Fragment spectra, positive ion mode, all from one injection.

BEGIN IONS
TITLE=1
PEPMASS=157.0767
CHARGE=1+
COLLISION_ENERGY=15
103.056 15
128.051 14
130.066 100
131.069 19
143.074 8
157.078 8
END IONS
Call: Likely formula C10H8N2 ([M+H]+, ion C10H9N2+). Estimated probability 0.91. Eluted at 2.2 min.
Fragment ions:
  103.056 C8H7+ loss of C2H2N2
  128.051 C9H6N+ loss of CH3N
  130.066 C9H8N+ loss of HCN
  157.078 C10H9N2+ precursor

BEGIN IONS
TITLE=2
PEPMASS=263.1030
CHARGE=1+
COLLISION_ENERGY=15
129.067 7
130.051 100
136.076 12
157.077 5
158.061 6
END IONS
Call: Composition C13H15N2O4+; not identified further. Likely class: Carboxylic acids and derivatives. Estimated probability 0.96. Eluted at 2.2 min.
Fragment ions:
  129.067 C5H9N2O2+
  130.051 C5H8NO3+
  136.076 C8H10NO+
  157.077 C10H9N2+
  158.061 C10H8NO+

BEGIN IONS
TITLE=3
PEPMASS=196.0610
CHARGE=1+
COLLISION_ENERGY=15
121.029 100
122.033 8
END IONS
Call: Composition C9H10NO4+; not identified further. Estimated probability 1.00. Eluted at 2.8 min.
Fragment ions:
  121.029 C7H5O2+ loss of C2H5NO2

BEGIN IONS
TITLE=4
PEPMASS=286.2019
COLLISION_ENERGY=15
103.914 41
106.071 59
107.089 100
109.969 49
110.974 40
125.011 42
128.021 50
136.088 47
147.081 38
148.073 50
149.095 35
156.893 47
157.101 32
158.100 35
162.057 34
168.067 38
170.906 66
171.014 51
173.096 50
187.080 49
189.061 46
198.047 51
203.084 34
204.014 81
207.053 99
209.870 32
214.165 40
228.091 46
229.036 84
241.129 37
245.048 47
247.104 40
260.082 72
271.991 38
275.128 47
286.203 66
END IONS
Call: Not annotated. Eluted at 4.3 min.

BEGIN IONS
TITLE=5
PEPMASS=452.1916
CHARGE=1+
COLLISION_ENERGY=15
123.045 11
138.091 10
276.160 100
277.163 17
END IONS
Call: Likely formula C22H29NO9 ([M+H]+, ion C22H30NO9+). Likely class: Organooxygen compounds. Estimated probability 0.93. Eluted at 4.7 min.
Fragment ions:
  123.045 C7H7O2+
  138.091 C8H12NO+
  276.160 C16H22NO3+
Possible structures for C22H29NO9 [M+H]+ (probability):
  O=C(O)C1OC(Oc2cc(CCC=CC(=O)N3CCCCC3)ccc2O)C(O)C(O)C1O (in silico) (0.08)
  O=C(O)C1OC(Oc2ccc(CCC=CC(=O)N3CCCCC3)cc2O)C(O)C(O)C1O (in silico) (0.03)
  something else (0.89)

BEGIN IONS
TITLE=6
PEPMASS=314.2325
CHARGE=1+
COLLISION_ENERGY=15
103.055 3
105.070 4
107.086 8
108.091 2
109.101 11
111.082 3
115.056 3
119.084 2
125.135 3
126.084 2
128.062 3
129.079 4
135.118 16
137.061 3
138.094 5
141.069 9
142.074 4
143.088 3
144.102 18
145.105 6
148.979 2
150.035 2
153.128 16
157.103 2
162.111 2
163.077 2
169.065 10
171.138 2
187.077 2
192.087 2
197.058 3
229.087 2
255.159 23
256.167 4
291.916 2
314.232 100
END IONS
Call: Composition C17H32NO4+; not identified further. Likely class: Fatty Acyls. Estimated probability 0.97. Eluted at 6.5 min.
Fragment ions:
  103.055 C8H7+
  105.070 C8H9+
  107.086 C8H11+
  109.101 C8H13+
  119.084 C9H11+
  135.118 C10H15+
  137.061 C8H9O2+
  141.069 C11H9+
  144.102 C7H14NO2+
  153.128 C10H17O+
  157.103 C12H13+
  171.138 C10H19O2+
  255.159 C14H23O4+ loss of C3H9N
  314.232 C17H32NO4+ precursor

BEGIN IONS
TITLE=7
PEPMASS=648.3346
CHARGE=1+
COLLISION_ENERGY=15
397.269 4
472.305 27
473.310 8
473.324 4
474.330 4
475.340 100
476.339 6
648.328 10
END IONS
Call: Likely formula C32H51NO11 ([M+Na]+, ion C32H51NNaO11+). Likely class: Steroids and steroid derivatives. Estimated probability 0.91. Eluted at 6.9 min.
Fragment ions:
  397.269 C24H38NaO3+
  472.305 C26H43NNaO5+
  648.328 C32H51NNaO11+ precursor
Possible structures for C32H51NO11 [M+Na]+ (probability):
  CC(CCC(=O)NCC(=O)O)C1CCC2C3CCC4CC(OC5OC(C(=O)O)C(O)C(O)C5O)CCC4(C)C3CC(O)C12C (in silico) (0.09)
  Glycochenodeoxycholic acid 3-glucuronide, CC(CCC(=O)NCC(=O)O)C1CCC2C3C(O)CC4CC(OC5OC(C(=O)O)C(O)C(O)C5O)CCC4(C)C3CCC12C (0.06)
  something else (0.85)

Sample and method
Mass spectrometer: Waters SYNAPT G2-S
